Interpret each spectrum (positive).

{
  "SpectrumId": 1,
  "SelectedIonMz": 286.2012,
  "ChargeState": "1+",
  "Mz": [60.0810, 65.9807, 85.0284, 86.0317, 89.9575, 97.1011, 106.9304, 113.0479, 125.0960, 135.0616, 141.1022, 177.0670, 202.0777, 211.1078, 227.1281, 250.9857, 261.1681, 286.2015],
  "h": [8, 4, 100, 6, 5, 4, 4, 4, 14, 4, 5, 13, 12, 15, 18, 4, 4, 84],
  "assignment": ["C3H10N+", "", "C4H5O2+", "", "", "C7H13+", "", "", "C8H13O+", "", "", "", "", "", "C12H19O4+ (loss of C3H9N)", "", "", "C15H28NO4+ precursor"]
}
Lipid: CAR 8:1 (C15H27NO4, [M+H]+). The chain is known only by its carbons and double bonds. Retention time: 668 s. Energy setting: 25.

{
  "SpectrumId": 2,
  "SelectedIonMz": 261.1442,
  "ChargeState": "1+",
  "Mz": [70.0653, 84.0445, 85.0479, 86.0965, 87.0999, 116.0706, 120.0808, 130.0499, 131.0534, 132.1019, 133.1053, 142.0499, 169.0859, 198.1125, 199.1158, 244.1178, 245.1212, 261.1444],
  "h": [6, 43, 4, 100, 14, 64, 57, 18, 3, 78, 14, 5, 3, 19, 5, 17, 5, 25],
  "assignment": ["C4H8N+", "C4H6NO+", "", "C5H12N+", "", "C5H10NO2+", "C8H10N+", "C5H8NO3+", "", "C6H14NO2+", "", "C6H8NO3+", "", "C10H16NO3+ (loss of CH5NO2)", "", "C11H18NO5+ (loss of NH3)", "", "C11H21N2O5+ precursor"]
}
The ion is C11H21N2O5+. Class: Carboxylic acids and derivatives. Confidence 1.00. Retention time: 652 s. Energy setting: 25.

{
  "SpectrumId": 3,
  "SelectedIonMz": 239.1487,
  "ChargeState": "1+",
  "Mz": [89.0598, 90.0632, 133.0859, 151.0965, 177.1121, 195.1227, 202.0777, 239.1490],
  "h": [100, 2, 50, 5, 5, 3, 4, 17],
  "assignment": ["C4H9O2+", "", "C6H13O3+", "C6H15O4+ (loss of C4H8O2)", "C8H17O4+ (loss of C2H6O2)", "", "", "C10H23O6+ precursor"]
}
The ion is C10H23O6+. Class: Organooxygen compounds. Possibly formed in the source. Confidence 1.00. Retention time: 646 s. Energy setting: 25.

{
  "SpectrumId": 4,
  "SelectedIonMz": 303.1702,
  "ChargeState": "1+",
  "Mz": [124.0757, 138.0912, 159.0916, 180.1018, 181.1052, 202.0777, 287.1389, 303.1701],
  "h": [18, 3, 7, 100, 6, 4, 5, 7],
  "assignment": ["C7H10NO+", "", "C10H11N2+", "C10H14NO2+", "", "", "C16H19N2O3+ (loss of CH4)", "C17H23N2O3+ precursor"]
}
Ion formula probably C17H23N2O3+. Confidence 0.53. Retention time: 650 s. Energy setting: 25.

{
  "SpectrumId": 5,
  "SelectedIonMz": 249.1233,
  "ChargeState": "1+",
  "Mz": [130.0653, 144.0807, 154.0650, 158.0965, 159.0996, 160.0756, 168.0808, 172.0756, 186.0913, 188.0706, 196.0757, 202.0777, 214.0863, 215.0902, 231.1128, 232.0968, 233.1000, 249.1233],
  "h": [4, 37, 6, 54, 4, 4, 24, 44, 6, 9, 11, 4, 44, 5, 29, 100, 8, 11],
  "assignment": ["C9H8N+", "C10H10N+", "C11H8N+ (loss of C2H9NO3)", "C11H12N+ (loss of C2H5NO3)", "", "", "C12H10N+ (loss of CH7NO3)", "C11H10NO+ (loss of C2H7NO2)", "C12H12NO+ (loss of CH5NO2)", "C11H10NO2+ (loss of C2H7NO)", "C13H10NO+ (loss of 2 H2O + NH3)", "", "C13H12NO2+ (loss of H2O + NH3)", "", "C13H15N2O2+ (loss of H2O)", "C13H14NO3+ (loss of NH3)", "", "C13H17N2O3+ precursor"]
}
C13H17N2O3+; most likely C13H16N2O3 as [M+H]+. No structure assigned. Confidence 0.80. Retention time: 628 s. Energy setting: 25.
Structure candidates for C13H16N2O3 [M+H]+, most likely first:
  2-amino-3-[2-(2-hydroxyethyl)-1H-indol-3-yl]propanoic acid, NC(Cc1c(CCO)[nH]c2ccccc12)C(=O)O: 19%
  NC(CC12OCCC1Nc1ccccc12)C(=O)O: 3%
  NC(CC12CCOC1Nc1ccccc12)C(=O)O: 3%
  none of these: 75%

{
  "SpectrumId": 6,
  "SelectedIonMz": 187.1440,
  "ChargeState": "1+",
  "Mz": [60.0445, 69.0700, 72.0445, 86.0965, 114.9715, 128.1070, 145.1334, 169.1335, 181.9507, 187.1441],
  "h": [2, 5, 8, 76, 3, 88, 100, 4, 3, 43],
  "assignment": ["C2H6NO+", "C5H9+", "C3H6NO+", "C5H12N+", "", "C7H14NO+ (*CCCCCNC(C)=O)", "C7H17N2O+ (loss of C2H2O)", "C9H17N2O+ (loss of H2O)", "", "C9H19N2O2+ precursor"]
}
[M+H]+ of N-(5-acetamidopentyl)acetamide (C9H18N2O2); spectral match. CC(=O)NCCCCCNC(C)=O Stereochemistry is not determined. Compound class: Organic acids and derivatives / Carboxylic acids and derivatives. Retention time: 627 s. Energy setting: 25.

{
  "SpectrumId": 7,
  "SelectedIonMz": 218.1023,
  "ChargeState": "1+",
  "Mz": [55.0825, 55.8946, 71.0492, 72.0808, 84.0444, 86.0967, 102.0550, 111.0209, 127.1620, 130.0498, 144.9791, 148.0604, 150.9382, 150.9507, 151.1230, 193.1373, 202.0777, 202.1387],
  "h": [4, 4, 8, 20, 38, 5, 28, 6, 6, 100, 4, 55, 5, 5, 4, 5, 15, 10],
  "assignment": ["", "", "C4H7O+", "C4H10N+", "C4H6NO+", "C5H12N+", "C4H8NO2+", "", "", "C5H8NO3+ (loss of C4H8O2)", "", "C5H10NO4+ (loss of C4H6O)", "", "", "", "", "", ""]
}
C9H16NO5+; most likely C9H15NO5 as [M+H]+. No structure assigned. Class: Carboxylic acids and derivatives. Confidence 0.96. Retention time: 637 s. Energy setting: 25.
Structure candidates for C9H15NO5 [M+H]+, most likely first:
  2-(butanoylamino)pentanedioic acid, CCCC(=O)NC(CCC(=O)O)C(=O)O: 42%
  none of these: 58%

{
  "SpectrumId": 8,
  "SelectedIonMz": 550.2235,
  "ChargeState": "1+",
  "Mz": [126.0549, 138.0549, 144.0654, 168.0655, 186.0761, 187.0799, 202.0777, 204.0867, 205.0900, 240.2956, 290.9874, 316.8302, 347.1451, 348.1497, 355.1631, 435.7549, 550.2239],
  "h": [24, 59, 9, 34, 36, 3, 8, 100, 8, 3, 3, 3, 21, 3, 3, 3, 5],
  "assignment": ["C6H8NO2+", "C7H8NO2+", "C6H10NO3+", "C8H10NO3+", "C8H12NO4+", "", "", "C8H14NO5+", "", "", "", "", "C14H23N2O8+", "", "", "", "C22H36N3O13+ precursor"]
}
The ion is C22H36N3O13+. Class: Organooxygen compounds. Confidence 1.00. Retention time: 651 s. Energy setting: 25.
Structure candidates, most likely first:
  (NAG)(NAM)-A, CC(=O)NC1C(OC2C(CO)OC(O)C(NC(C)=O)C2OC(C)C(=O)NC(C)C(=O)O)OC(CO)C(O)C1O as [M+H-H2O]+: 30%
  (NAG)(anNAM)-A, CC(=O)NC1C(OC2C3COC(O3)C(NC(C)=O)C2OC(C)C(=O)NC(C)C(=O)O)OC(CO)C(O)C1O as [M+H]+: 10%
  none of these: 60%

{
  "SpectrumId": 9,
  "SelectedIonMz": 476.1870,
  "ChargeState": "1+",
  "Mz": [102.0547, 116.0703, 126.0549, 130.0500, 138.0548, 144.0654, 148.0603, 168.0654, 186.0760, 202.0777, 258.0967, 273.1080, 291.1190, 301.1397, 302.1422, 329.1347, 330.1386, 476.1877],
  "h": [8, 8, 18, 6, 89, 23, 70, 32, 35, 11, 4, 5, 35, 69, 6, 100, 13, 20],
  "assignment": ["C4H8NO2+", "C5H10NO2+", "C6H8NO2+", "C5H8NO3+", "C7H8NO2+", "C6H10NO3+", "C5H10NO4+", "C8H10NO3+", "C8H12NO4+", "", "C11H16NO6+", "", "", "C13H21N2O6+", "", "C14H21N2O7+", "", "C19H30N3O11+ precursor"]
}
C19H29N3O11, [M+H]+: (anNAM)-Ae or an isomer (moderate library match). CC(=O)NC1C2OCC(O2)C(O)C1OC(C)C(=O)NC(C)C(=O)NC(CCC(=O)O)C(=O)O. Belongs to Organic acids and derivatives / Carboxylic acids and derivatives. Retention time: 654 s. Energy setting: 25.

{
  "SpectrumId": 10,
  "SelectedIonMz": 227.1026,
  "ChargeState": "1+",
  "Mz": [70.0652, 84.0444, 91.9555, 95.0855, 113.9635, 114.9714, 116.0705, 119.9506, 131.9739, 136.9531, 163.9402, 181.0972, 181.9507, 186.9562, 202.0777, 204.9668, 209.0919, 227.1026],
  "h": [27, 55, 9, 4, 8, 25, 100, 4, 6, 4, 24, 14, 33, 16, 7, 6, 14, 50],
  "assignment": ["C4H8N+", "C4H6NO+", "", "", "", "", "C5H10NO2+", "", "", "", "", "C9H13N2O2+ (loss of CH2O2)", "", "", "", "", "C10H13N2O3+ (loss of H2O)", "C10H15N2O4+ precursor"]
}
The ion is C10H15N2O4+. Class: Carboxylic acids and derivatives. Possibly formed in the source. Confidence 1.00. Retention time: 591 s. Energy setting: 25.

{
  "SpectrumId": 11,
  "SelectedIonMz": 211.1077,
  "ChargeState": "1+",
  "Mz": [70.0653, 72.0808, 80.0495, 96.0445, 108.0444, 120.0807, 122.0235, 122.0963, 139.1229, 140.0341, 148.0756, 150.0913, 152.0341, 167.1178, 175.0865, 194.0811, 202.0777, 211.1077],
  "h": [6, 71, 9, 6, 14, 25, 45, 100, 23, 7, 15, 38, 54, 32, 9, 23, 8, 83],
  "assignment": ["C4H8N+", "C4H10N+", "C5H6N+", "C5H6NO+", "C6H6NO+", "C8H10N+ (loss of C2H5NO3)", "C6H4NO2+ (loss of C4H11NO)", "C8H12N+ (loss of C2H3NO3)", "C8H15N2+ (loss of C2O3)", "C6H6NO3+ (loss of C4H9N)", "C9H10NO+ (loss of CH5NO2)", "C9H12NO+ (loss of CH3NO2)", "C7H6NO3+ (loss of C3H9N)", "C9H15N2O+ (loss of CO2)", "C10H11N2O+ (loss of 2 H2O)", "C10H12NO3+ (loss of NH3)", "", "C10H15N2O3+ precursor"]
}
C10H15N2O3+; most likely C10H14N2O3 as [M+H]+. No structure assigned. Confidence 0.91. Retention time: 596 s. Energy setting: 25.
Structure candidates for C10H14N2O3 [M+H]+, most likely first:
  NCCCCn1c(C=O)ccc1C(=O)O (in silico): 12%
  none of these: 88%

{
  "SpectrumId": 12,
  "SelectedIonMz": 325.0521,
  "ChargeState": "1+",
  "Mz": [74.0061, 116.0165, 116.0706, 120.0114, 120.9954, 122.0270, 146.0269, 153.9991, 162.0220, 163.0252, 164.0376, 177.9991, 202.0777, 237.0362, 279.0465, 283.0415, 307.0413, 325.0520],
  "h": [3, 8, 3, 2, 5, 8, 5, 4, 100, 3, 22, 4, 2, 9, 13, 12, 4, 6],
  "assignment": ["C2H4NS+", "C4H6NOS+", "", "C3H6NO2S+", "C3H5O3S+", "C3H8NO2S+", "C5H8NO2S+", "C3H8NO2S2+", "C5H8NO3S+ (*SCC(NC(C)=O)C(=O)O)", "", "C5H10NO3S+ (*SCC(NC(C)=O)C(=O)O)", "C5H8NO2S2+", "", "C7H13N2O3S2+ (loss of C3H4O3)", "C9H15N2O4S2+ (loss of CH2O2)", "C8H15N2O5S2+ (loss of C2H2O)", "C10H15N2O5S2+ (loss of H2O)", "C10H17N2O6S2+ precursor"]
}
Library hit: N,N'-Diacetyl-L-cystine; C10H16N2O6S2; [M+H]+; CC(=O)NC(CSSCC(NC(C)=O)C(=O)O)C(=O)O. Compound class: Carboxylic acids and derivatives. Retention time: 642 s. Energy setting: 25.

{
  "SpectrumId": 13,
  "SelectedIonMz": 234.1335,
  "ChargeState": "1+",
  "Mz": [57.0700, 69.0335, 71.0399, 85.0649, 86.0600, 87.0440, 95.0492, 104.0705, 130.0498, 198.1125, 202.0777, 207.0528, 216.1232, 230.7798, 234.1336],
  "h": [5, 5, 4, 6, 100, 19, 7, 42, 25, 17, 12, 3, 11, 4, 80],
  "assignment": ["C4H9+", "C4H5O+", "", "C5H9O+", "C4H8NO+", "C4H7O2+ (*CCCC(=O)O)", "C6H7O+", "C4H10NO2+ (*NCCCC(=O)O)", "C5H8NO3+ (*C(=O)NCCCC(=O)O)", "C10H16NO3+ (loss of 2 H2O)", "", "", "C10H18NO4+ (loss of H2O)", "", "C10H20NO5+ precursor"]
}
Hopantenic acid, C10H19NO5, [M+H]+, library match (level 2). SMILES CC(C)(CO)C(O)C(=O)NCCCC(=O)O. Class: Organic acids and derivatives > Carboxylic acids and derivatives. Retention time: 652 s. Energy setting: 25.

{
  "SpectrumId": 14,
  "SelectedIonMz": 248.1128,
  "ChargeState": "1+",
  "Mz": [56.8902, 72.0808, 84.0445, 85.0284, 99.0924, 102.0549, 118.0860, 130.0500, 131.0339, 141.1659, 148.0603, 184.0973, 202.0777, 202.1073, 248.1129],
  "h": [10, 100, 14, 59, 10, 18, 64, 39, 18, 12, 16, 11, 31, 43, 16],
  "assignment": ["", "C4H10N+", "C4H6NO+", "C4H5O2+", "", "C4H8NO2+", "C5H12NO2+", "C5H8NO3+", "C5H7O4+", "", "C5H10NO4+", "C9H14NO3+ (loss of CH2O2 + H2O)", "", "C9H16NO4+ (loss of CH2O2)", "C10H18NO6+ precursor"]
}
C10H18NO6+; most likely C10H17NO6 as [M+H]+. No structure assigned. Class: Carboxylic acids and derivatives. Confidence 0.99. Retention time: 676 s. Energy setting: 25.

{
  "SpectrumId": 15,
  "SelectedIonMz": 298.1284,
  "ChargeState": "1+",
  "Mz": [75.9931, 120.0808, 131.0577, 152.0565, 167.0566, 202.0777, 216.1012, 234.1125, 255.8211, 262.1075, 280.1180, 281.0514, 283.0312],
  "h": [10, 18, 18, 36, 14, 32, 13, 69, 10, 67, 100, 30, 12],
  "assignment": ["", "C8H10N+", "", "", "", "", "C13H14NO2+ (loss of CH6O4)", "C13H16NO3+ (loss of CH2O2 + H2O)", "", "C14H16NO4+ (loss of 2 H2O)", "C14H18NO5+ (loss of H2O)", "", ""]
}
The ion is C14H20NO6+. Confidence 0.95. Retention time: 553 s. Energy setting: 25.

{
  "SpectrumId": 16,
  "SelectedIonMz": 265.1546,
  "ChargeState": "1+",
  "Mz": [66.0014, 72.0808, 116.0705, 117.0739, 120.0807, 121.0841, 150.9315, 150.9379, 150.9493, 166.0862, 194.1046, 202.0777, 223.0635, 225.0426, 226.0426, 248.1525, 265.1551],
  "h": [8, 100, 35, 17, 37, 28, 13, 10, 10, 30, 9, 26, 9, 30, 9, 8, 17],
  "assignment": ["", "C4H10N+", "C5H10NO2+", "", "C8H10N+", "", "", "", "", "C9H12NO2+ (loss of C5H9NO)", "", "", "", "", "", "", "C14H21N2O3+ precursor"]
}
The ion is C14H21N2O3+. Class: Carboxylic acids and derivatives. Confidence 0.96. Retention time: 636 s. Energy setting: 25.
Structure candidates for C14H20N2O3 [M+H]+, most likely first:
  Valylphenylalanine, CC(C)C(N)C(=O)NC(Cc1ccccc1)C(=O)O: 31%
  none of these: 69%

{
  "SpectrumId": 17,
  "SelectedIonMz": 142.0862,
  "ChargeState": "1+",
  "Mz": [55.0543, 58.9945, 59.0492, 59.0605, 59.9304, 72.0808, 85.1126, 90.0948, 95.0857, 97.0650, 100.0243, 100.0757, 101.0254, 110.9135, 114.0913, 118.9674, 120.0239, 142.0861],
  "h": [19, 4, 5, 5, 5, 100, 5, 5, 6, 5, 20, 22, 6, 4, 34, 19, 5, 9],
  "assignment": ["C4H7+ (loss of C3H5NO2)", "", "C3H7O+ (loss of C4H5NO)", "", "", "C4H10N+ (loss of C3H2O2)", "", "", "", "C6H9O+ (loss of CH3NO)", "", "C5H10NO+ (loss of C2H2O)", "", "", "C6H12NO+ (loss of CO)", "", "", "C7H12NO2+ precursor"]
}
The ion is C7H12NO2+. Confidence 0.97. Retention time: 675 s. Energy setting: 25.

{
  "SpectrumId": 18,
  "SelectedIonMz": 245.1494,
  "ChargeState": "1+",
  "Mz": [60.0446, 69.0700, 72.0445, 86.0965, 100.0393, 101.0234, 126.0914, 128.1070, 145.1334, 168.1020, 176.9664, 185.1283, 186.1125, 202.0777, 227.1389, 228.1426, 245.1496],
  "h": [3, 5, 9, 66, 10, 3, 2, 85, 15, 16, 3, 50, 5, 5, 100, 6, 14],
  "assignment": ["", "C5H9+", "C3H6NO+", "C5H12N+", "C4H6NO2+", "", "", "C7H14NO+", "C7H17N2O+", "C9H14NO2+ (loss of C2H7NO2)", "", "C9H17N2O2+ (loss of C2H4O2)", "C9H16NO3+ (loss of C2H5NO)", "", "C11H19N2O3+ (loss of H2O)", "", "C11H21N2O4+ precursor"]
}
C11H21N2O4+; most likely C11H20N2O4 as [M+H]+. No structure assigned. Class: Fatty Acyls. Confidence 0.99. Retention time: 643 s. Energy setting: 25.
Structure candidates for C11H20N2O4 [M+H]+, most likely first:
  CC(=O)NCCCCCNC(=O)CCC(=O)O (in silico): 22%
  none of these: 78%

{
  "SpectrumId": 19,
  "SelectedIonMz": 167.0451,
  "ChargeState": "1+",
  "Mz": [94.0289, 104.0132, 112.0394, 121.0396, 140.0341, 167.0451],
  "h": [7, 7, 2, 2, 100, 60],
  "assignment": ["C5H4NO+ (loss of C2H3NO2)", "", "", "", "C6H6NO3+ (loss of HCN)", "C7H7N2O3+ precursor"]
}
C7H7N2O3+; most likely C7H6N2O3 as [M+H]+. No structure assigned. Class: Pyridines and derivatives. Confidence 0.99. Retention time: 630 s. Energy setting: 25.
Structure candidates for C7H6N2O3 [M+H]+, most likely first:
  2-carbamoylpyridine-4-carboxylic acid, NC(=O)c1cc(C(=O)O)ccn1: 9%
  6-carbamoylpyridine-2-carboxylic acid, NC(=O)c1cccc(C(=O)O)n1: 6%
  none of these: 85%

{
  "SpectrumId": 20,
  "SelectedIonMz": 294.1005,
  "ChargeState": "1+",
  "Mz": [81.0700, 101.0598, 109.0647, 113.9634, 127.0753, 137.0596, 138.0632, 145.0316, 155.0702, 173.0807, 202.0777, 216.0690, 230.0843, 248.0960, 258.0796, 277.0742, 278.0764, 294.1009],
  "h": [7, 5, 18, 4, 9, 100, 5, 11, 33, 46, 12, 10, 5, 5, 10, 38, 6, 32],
  "assignment": ["C6H9+", "C5H9O2+", "C7H9O+", "", "C7H11O2+", "C8H9O2+", "", "C6H9O2S+", "C8H11O3+", "C8H13O4+", "", "C9H14NO3S+ (loss of C2H6O3)", "C10H16NO3S+ (loss of CH2O2 + H2O)", "C10H18NO4S+ (loss of CH2O2)", "C11H16NO4S+ (loss of 2 H2O)", "C11H17O6S+ (loss of NH3)", "", "C11H20NO6S+ precursor"]
}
C11H20NO6S+; most likely C11H19NO6S as [M+H]+. No structure assigned. Class: Carboxylic acids and derivatives. Confidence 0.98. Retention time: 619 s. Energy setting: 25.
Structure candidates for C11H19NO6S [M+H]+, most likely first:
  NC(CSC(CCCCC(=O)O)CC(=O)O)C(=O)O (in silico): 13%
  none of these: 87%

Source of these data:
Organism or sample type: Homo sapiens
MS platform: Thermo Fisher Scientific Orbitrap Fusion
This injection: material: infant stool; extract: methanol; clinical group: maternal vitamin D sufficient (25-D >45 ng/mL); chromatography: Reversed phase; Phenomenex Luna C18 (100 mm x 1 mm, 3-micron, 100 angstrom Pore); sample source: Infant Stool MS Ionization
Data set: Maternal Vitamin D Status Influences Neuroactive Metabolites in Breast Milk and Shapes the Infant Gut Metabolome
Accession: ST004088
